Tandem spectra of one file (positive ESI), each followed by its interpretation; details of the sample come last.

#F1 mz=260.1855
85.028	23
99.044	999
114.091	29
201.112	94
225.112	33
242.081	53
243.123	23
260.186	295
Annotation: The ion is C13H26NO4+. RT = 393 s.
Ranked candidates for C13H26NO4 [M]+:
[4-carboxy-3-(3-methylbutanoyloxy)butyl]-trimethylazanium, CC(C)CC(=O)OC(CC[N+](C)(C)C)CC(=O)O 0.08
(4-carboxy-3-pentanoyloxybutyl)-trimethylazanium, CCCCC(=O)OC(CC[N+](C)(C)C)CC(=O)O 0.05
something else 0.87
Peaks:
260.186: precursor
201.112: C10H17O4+ (C3H9N lost)
99.044: C5H7O2+

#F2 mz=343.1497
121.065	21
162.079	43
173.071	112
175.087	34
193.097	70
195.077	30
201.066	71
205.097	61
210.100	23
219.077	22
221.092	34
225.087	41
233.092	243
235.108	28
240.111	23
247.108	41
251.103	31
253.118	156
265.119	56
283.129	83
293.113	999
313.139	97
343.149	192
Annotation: C15H23N2O7+; most likely C15H22N2O7 as [M+H]+. No structure assigned. Likely class: Carboxylic acids and derivatives. RT = 396 s.
Peaks:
343.149: precursor
313.139: C14H21N2O6+ (CH2O lost)
293.113: C14H17N2O5+ (CH6O2 lost)
283.129: C13H19N2O5+ (C2H4O2 lost)
265.119: C13H17N2O4+ (C2H6O3 lost)
253.118: C12H17N2O4+ (C3H6O3 lost)
247.108: C13H15N2O3+ (C2H8O4 lost)
233.092: C12H13N2O3+
225.087: C10H13N2O4+
205.097: C11H13N2O2+
193.097: C10H13N2O2+
173.071: C10H9N2O+

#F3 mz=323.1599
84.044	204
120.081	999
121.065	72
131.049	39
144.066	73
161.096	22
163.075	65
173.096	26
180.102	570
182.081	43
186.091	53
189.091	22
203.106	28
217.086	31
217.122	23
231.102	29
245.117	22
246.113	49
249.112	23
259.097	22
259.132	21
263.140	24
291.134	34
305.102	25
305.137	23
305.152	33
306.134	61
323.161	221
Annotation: C16H23N2O5+; most likely C16H22N2O5 as [M+H]+. No structure assigned. Likely class: Carboxylic acids and derivatives. RT = 397 s.
Ranked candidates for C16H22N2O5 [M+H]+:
COC(=O)C(N)CCC(=O)NC(Cc1ccccc1)C(=O)OC (in silico) 0.19
something else 0.81
Peaks:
323.161: precursor
306.134: C16H20NO5+ (NH3 lost)
246.113: C14H16NO3+ (C2H7NO2 lost)
186.091: C12H12NO+
182.081: C9H12NO3+
180.102: C10H14NO2+
163.075: C10H11O2+
144.066: C6H10NO3+
121.065: C8H9O+
120.081: C8H10N+
84.044: C4H6NO+

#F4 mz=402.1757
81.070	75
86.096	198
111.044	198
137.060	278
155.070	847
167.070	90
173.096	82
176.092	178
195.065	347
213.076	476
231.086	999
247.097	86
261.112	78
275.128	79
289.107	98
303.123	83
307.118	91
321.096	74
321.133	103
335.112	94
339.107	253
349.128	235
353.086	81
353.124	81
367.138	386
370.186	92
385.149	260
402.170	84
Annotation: The ion is C18H28NO9+. RT = 402 s.
Peaks:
385.149: C18H25O9+ (NH3 lost)
367.138: C18H23O8+ (H2O + NH3 lost)
353.124: C17H21O8+ (CH7NO lost)
349.128: C18H21O7+ (2 H2O + NH3 lost)
339.107: C16H19O8+ (C2H9NO lost)
335.112: C17H19O7+ (CH9NO2 lost)
321.133: C17H21O6+ (CH7NO3 lost)
321.096: C16H17O7+ (C2H11NO2 lost)
307.118: C16H19O6+ (C2H9NO3 lost)
303.123: C17H19O5+ (CH9NO4 lost)
289.107: C16H17O5+
275.128: C16H19O4+
261.112: C15H17O4+
231.086: C10H15O6+
213.076: C10H13O5+
195.065: C10H11O4+
176.092: C7H14NO4+
173.096: C12H13O+
167.070: C9H11O3+
155.070: C8H11O3+
137.060: C8H9O2+
111.044: C6H7O2+
81.070: C6H9+

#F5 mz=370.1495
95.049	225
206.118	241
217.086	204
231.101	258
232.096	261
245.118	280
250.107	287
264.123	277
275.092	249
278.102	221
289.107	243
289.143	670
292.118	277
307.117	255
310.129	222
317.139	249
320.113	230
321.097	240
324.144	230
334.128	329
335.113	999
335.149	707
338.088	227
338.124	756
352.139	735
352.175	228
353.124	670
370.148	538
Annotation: Precursor ion composition C17H24NO8+; no structure assigned. RT = 403 s.
Peaks:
370.148: precursor
353.124: C17H21O8+ (NH3 lost)
352.139: C17H22NO7+ (H2O lost)
338.124: C16H20NO7+ (CH4O lost)
335.113: C17H19O7+ (H2O + NH3 lost)
334.128: C17H20NO6+ (2 H2O lost)
324.144: C16H22NO6+ (CH2O2 lost)
321.097: C16H17O7+ (CH7NO lost)
320.113: C16H18NO6+ (CH6O2 lost)
310.129: C15H20NO6+ (C2H4O2 lost)
307.117: C16H19O6+ (CH5NO2 lost)
292.118: C15H18NO5+ (C2H6O3 lost)
289.107: C16H17O5+ (CH7NO3 lost)
278.102: C14H16NO5+ (C3H8O3 lost)
275.092: C15H15O5+ (C2H9NO3 lost)
264.123: C14H18NO4+
250.107: C13H16NO4+
245.118: C15H17O3+
232.096: C13H14NO3+
231.101: C14H15O3+
217.086: C13H13O3+
206.118: C12H16NO2+
95.049: C6H7O+

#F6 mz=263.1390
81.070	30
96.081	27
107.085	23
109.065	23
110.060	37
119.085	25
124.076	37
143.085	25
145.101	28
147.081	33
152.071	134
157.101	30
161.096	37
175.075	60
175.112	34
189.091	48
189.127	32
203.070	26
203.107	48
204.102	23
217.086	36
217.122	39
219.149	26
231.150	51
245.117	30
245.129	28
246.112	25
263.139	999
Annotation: The ion is C14H19N2O3+. RT = 403 s.
Peaks:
263.139: precursor
246.112: C14H16NO3+ (NH3 lost)
245.129: C14H17N2O2+ (H2O lost)
219.149: C13H19N2O+ (CO2 lost)
217.086: C13H13O3+ (CH6N2 lost)
204.102: C12H14NO2+ (C2H5NO lost)
203.107: C13H15O2+ (CH4N2O lost)
203.070: C12H11O3+ (C2H8N2 lost)
189.127: C13H17O+ (CH2N2O2 lost)
189.091: C12H13O2+ (C2H6N2O lost)
175.112: C12H15O+ (C2H4N2O2 lost)
175.075: C11H11O2+ (C3H8N2O lost)
161.096: C11H13O+
157.101: C12H13+
152.071: C8H10NO2+
147.081: C10H11O+
145.101: C11H13+
143.085: C11H11+
124.076: C7H10NO+
119.085: C9H11+
110.060: C6H8NO+
109.065: C7H9O+
107.085: C8H11+
96.081: C6H10N+
81.070: C6H9+

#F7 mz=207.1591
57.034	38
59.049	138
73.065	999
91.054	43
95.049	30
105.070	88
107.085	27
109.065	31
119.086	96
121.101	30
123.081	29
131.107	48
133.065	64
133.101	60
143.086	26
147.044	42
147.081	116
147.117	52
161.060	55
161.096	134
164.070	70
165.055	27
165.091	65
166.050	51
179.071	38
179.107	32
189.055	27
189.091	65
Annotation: C10H23O4+; most likely C10H22O4 as [M+H]+. No structure assigned. Likely class: Organooxygen compounds. RT = 404 s.
Ranked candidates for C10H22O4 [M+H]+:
COCC(C)OCC(C)OCC(C)O 0.23
2-[2-(2-methoxypropoxy)propoxy]propan-1-ol, COC(C)COC(C)COC(C)CO 0.03
something else 0.74
Peaks:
131.107: C7H15O2+ (C3H8O2 lost)
119.086: C9H11+ (CH12O4 lost)
105.070: C8H9+
91.054: C7H7+
73.065: C4H9O+
59.049: C3H7O+

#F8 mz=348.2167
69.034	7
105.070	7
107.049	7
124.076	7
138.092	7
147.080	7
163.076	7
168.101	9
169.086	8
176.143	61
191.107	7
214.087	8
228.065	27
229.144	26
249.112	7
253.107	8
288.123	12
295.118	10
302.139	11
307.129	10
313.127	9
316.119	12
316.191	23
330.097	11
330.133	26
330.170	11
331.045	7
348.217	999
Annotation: The ion is C20H30NO4+. RT = 406 s.
Peaks:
348.217: precursor
316.191: C19H26NO3+ (CH4O lost)
249.112: C14H17O4+ (C6H13N lost)
229.144: C12H21O4+
191.107: C12H15O2+
176.143: C12H18N+
169.086: C9H13O3+
168.101: C9H14NO2+
163.076: C10H11O2+
147.080: C10H11O+
138.092: C8H12NO+
124.076: C7H10NO+
107.049: C7H7O+
105.070: C8H9+
69.034: C4H5O+

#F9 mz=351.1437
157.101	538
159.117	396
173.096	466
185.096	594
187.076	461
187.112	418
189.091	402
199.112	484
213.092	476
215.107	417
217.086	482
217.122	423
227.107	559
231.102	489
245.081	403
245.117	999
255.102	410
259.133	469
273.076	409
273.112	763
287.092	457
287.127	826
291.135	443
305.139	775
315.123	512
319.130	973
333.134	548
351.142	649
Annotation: C18H23O7+; most likely C18H22O7 as [M+H]+. No structure assigned. RT = 406 s.
Peaks:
351.142: precursor
333.134: C18H21O6+ (H2O lost)
315.123: C18H19O5+ (2 H2O lost)
305.139: C17H21O5+ (CH2O2 lost)
287.127: C17H19O4+ (CH2O2 + H2O lost)
287.092: C16H15O5+ (C2H8O2 lost)
273.112: C16H17O4+ (C2H6O3 lost)
273.076: C15H13O5+ (C3H10O2 lost)
259.133: C16H19O3+ (C2H4O4 lost)
255.102: C16H15O3+ (C2H8O4 lost)
245.117: C15H17O3+
245.081: C14H13O4+
231.102: C14H15O3+
227.107: C15H15O2+
217.122: C14H17O2+
217.086: C13H13O3+
215.107: C14H15O2+
213.092: C14H13O2+
199.112: C14H15O+
189.091: C12H13O2+
187.112: C13H15O+
187.076: C12H11O2+
185.096: C13H13O+
173.096: C12H13O+
159.117: C12H15+
157.101: C12H13+

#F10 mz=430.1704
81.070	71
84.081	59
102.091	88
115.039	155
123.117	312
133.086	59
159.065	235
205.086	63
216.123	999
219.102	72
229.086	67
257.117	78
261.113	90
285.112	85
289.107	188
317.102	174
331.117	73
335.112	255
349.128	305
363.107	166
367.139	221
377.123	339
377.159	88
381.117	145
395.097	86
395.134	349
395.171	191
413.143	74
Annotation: The ion is C19H28NO10+. RT = 409 s.
Peaks:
395.134: C19H23O9+ (H2O + NH3 lost)
381.117: C18H21O9+ (CH7NO lost)
377.123: C19H21O8+ (2 H2O + NH3 lost)
367.139: C18H23O8+ (CH5NO2 lost)
363.107: C18H19O8+ (CH9NO2 lost)
349.128: C18H21O7+ (CH7NO3 lost)
335.112: C17H19O7+ (C2H9NO3 lost)
331.117: C18H19O6+ (CH9NO4 lost)
317.102: C17H17O6+
289.107: C16H17O5+
285.112: C17H17O4+
261.113: C15H17O4+
257.117: C16H17O3+
229.086: C14H13O3+
219.102: C13H15O3+
216.123: C10H18NO4+
205.086: C12H13O3+
159.065: C7H11O4+
133.086: C6H13O3+
123.117: C9H15+
115.039: C5H7O3+
81.070: C6H9+

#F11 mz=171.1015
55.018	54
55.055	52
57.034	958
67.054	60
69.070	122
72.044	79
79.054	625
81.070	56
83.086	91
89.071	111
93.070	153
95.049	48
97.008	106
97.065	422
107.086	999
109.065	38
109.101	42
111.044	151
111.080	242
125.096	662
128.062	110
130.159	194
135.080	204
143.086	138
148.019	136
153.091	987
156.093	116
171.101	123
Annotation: The ion is C9H15O3+. RT = 411 s.
Peaks:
171.101: precursor
153.091: C9H13O2+ (H2O lost)
135.080: C9H11O+ (2 H2O lost)
125.096: C8H13O+ (CH2O2 lost)
111.080: C7H11O+ (C2H4O2 lost)
111.044: C6H7O2+ (C3H8O lost)
109.101: C8H13+ (CH2O3 lost)
107.086: C8H11+ (CH2O2 + H2O lost)
97.065: C6H9O+ (C3H6O2 lost)
95.049: C6H7O+ (C3H8O2 lost)
93.070: C7H9+ (C2H6O3 lost)
83.086: C6H11+ (C3H4O3 lost)
81.070: C6H9+ (C3H6O3 lost)
79.054: C6H7+ (C3H8O3 lost)
69.070: C5H9+
67.054: C5H7+
57.034: C3H5O+
55.055: C4H7+
55.018: C3H3O+

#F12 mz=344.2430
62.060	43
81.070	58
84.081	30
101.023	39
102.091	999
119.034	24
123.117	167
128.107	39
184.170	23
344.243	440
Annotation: C18H34NO5+; most likely C18H33NO5 as [M+H]+. No structure assigned. Likely class: Fatty Acyls. RT = 412 s.
Ranked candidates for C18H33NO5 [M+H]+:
CCCOC(=O)CCC(=O)OC1CC(C)(C)N(CCO)C(C)(C)C1 (in silico) 0.07
CC(C)OC(=O)CCC(=O)OC1CC(C)(C)N(CCO)C(C)(C)C1 (in silico) 0.04
something else 0.89
Peaks:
344.243: precursor
123.117: C9H15+
102.091: C5H12NO+
81.070: C6H9+
62.060: C2H8NO+

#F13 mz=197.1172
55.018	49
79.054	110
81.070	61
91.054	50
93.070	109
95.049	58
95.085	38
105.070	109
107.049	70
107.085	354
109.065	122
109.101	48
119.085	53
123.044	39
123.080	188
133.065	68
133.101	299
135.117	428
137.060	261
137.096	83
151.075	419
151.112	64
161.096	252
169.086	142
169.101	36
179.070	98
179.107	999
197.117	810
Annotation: C11H16O3, [M+H]+: Loliolide or an isomer (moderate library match). CC1(C)CC(O)CC2(C)OC(=O)C=C12. Compound class: Benzofurans. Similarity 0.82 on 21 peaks. RT = 419 s.
Peaks:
197.117: precursor
179.107: C11H15O2+ (H2O lost)
161.096: C11H13O+ (2 H2O lost)
151.112: C10H15O+ (CH2O2 lost)
151.075: C9H11O2+ (C2H6O lost)
137.096: C9H13O+ (C2H4O2 lost)
137.060: C8H9O2+ (C3H8O lost)
135.117: C10H15+ (CH2O3 lost)
133.101: C10H13+ (CH2O2 + H2O lost)
123.080: C8H11O+ (C3H6O2 lost)
123.044: C7H7O2+ (C4H10O lost)
119.085: C9H11+ (C2H6O3 lost)
109.101: C8H13+ (C3H4O3 lost)
109.065: C7H9O+ (C4H8O2 lost)
107.085: C8H11+ (C3H6O3 lost)
105.070: C8H9+ (C3H8O3 lost)
95.085: C7H11+
95.049: C6H7O+
93.070: C7H9+
91.054: C7H7+
81.070: C6H9+
79.054: C6H7+

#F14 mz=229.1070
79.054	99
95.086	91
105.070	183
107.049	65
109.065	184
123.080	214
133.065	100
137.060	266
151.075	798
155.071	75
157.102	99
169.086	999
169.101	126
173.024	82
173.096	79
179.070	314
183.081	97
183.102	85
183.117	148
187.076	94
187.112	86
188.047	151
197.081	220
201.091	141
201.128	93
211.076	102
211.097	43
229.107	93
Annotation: C11H17O5+; most likely C11H16O5 as [M+H]+. No structure assigned. RT = 420 s.
Peaks:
229.107: precursor
211.097: C11H15O4+ (H2O lost)
197.081: C10H13O4+ (CH4O lost)
183.102: C10H15O3+ (CH2O2 lost)
179.070: C10H11O3+ (CH6O2 lost)
169.086: C9H13O3+ (C2H4O2 lost)
155.071: C8H11O3+ (C3H6O2 lost)
151.075: C9H11O2+ (C2H6O3 lost)
137.060: C8H9O2+ (C3H8O3 lost)
133.065: C9H9O+ (C2H8O4 lost)
123.080: C8H11O+
109.065: C7H9O+
107.049: C7H7O+
105.070: C8H9+
95.086: C7H11+
79.054: C6H7+

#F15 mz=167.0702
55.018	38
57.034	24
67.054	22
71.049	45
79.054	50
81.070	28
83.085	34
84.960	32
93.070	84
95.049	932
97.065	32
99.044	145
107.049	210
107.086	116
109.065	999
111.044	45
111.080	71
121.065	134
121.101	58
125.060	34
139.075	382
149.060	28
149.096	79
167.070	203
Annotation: The ion is C9H11O3+. RT = 420 s.
Peaks:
167.070: precursor
139.075: C8H11O2+ (CO lost)
121.065: C8H9O+ (CH2O2 lost)
111.080: C7H11O+ (C2O2 lost)
111.044: C6H7O2+ (C3H4O lost)
109.065: C7H9O+ (C2H2O2 lost)
107.049: C7H7O+ (C2H4O2 lost)
99.044: C5H7O2+ (C4H4O lost)
95.049: C6H7O+ (C3H4O2 lost)
93.070: C7H9+ (C2H2O3 lost)
79.054: C6H7+ (C3H4O3 lost)
71.049: C4H7O+ (C5H4O2 lost)

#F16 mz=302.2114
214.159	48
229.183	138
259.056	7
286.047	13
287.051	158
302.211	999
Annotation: Unassigned. RT = 426 s

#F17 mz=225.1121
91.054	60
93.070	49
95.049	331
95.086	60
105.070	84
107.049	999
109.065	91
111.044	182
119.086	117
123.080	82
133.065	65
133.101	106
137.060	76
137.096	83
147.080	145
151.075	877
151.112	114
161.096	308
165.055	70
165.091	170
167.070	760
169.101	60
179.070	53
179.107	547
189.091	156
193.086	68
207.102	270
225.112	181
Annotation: The ion is C12H17O4+. RT = 426 s.
Peaks:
225.112: precursor
207.102: C12H15O3+ (H2O lost)
193.086: C11H13O3+ (CH4O lost)
189.091: C12H13O2+ (2 H2O lost)
179.107: C11H15O2+ (CH2O2 lost)
179.070: C10H11O3+ (C2H6O lost)
167.070: C9H11O3+ (C3H6O lost)
165.091: C10H13O2+ (C2H4O2 lost)
165.055: C9H9O3+ (C3H8O lost)
161.096: C11H13O+ (CH2O2 + H2O lost)
151.112: C10H15O+ (C2H2O3 lost)
151.075: C9H11O2+ (C3H6O2 lost)
147.080: C10H11O+ (C2H6O3 lost)
137.096: C9H13O+ (C3H4O3 lost)
137.060: C8H9O2+ (C4H8O2 lost)
133.101: C10H13+ (C2H4O4 lost)
133.065: C9H9O+ (C3H8O3 lost)
123.080: C8H11O+
119.086: C9H11+
111.044: C6H7O2+
109.065: C7H9O+
107.049: C7H7O+
105.070: C8H9+
95.086: C7H11+
95.049: C6H7O+
93.070: C7H9+
91.054: C7H7+

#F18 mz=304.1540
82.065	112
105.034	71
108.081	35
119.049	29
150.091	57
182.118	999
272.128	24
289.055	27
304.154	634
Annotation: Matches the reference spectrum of Cocaine. Formula C17H21NO4, ion [M+H]+, structure COC(=O)C1C(OC(=O)c2ccccc2)CC2CCC1N2C. Belongs to Benzene and substituted derivatives. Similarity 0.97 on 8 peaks. RT = 428 s.
Peaks:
304.154: precursor
272.128: C16H18NO3+ (CH4O lost)
182.118: C10H16NO2+ (*C1CC2CCC(C1C(=O)OC)N2C)
150.091: C9H12NO+
119.049: C8H7O+
108.081: C7H10N+
105.034: C7H5O+ benzoyl
82.065: C5H8N+

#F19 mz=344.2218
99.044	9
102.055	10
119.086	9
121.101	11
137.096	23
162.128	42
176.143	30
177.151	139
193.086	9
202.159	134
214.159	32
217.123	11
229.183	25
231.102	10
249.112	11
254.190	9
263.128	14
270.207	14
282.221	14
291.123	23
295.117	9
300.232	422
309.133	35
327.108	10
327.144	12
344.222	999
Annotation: The ion is C21H30NO3+. RT = 428 s.
Peaks:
344.222: precursor
300.232: C20H30NO+ (CO2 lost)
214.159: C15H20N+
202.159: C14H20N+
177.151: C12H19N+•
176.143: C12H18N+
162.128: C11H16N+
137.096: C9H13O+

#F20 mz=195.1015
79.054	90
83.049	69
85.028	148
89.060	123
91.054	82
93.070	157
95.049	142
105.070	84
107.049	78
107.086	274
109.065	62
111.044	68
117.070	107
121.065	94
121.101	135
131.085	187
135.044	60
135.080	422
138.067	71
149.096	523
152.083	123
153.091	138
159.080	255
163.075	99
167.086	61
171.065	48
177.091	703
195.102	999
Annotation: The ion is C11H15O3+. RT = 429 s.
Peaks:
195.102: precursor
177.091: C11H13O2+ (H2O lost)
163.075: C10H11O2+ (CH4O lost)
159.080: C11H11O+ (2 H2O lost)
153.091: C9H13O2+ (C2H2O lost)
152.083: C9H12O2+•
149.096: C10H13O+ (CH2O2 lost)
138.067: C8H10O2+•
135.080: C9H11O+ (C2H4O2 lost)
135.044: C8H7O2+ (C3H8O lost)
131.085: C10H11+ (CH2O2 + H2O lost)
121.101: C9H13+ (C2H2O3 lost)
121.065: C8H9O+ (C3H6O2 lost)
117.070: C9H9+ (C2H6O3 lost)
111.044: C6H7O2+ (C5H8O lost)
109.065: C7H9O+ (C4H6O2 lost)
107.086: C8H11+ (C3H4O3 lost)
107.049: C7H7O+ (C4H8O2 lost)
105.070: C8H9+ (C3H6O3 lost)
95.049: C6H7O+
93.070: C7H9+
91.054: C7H7+
85.028: C4H5O2+
83.049: C5H7O+
79.054: C6H7+

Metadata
Listed for the study as a whole: Synechococcus, environmental samples
Mass spectrometer: Q Exactive
Preparation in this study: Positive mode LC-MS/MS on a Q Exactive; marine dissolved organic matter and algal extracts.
Method: positive mode MS/MS, Q Exactive
Dataset: DOM Interlab-LCMS 2021 - lab22
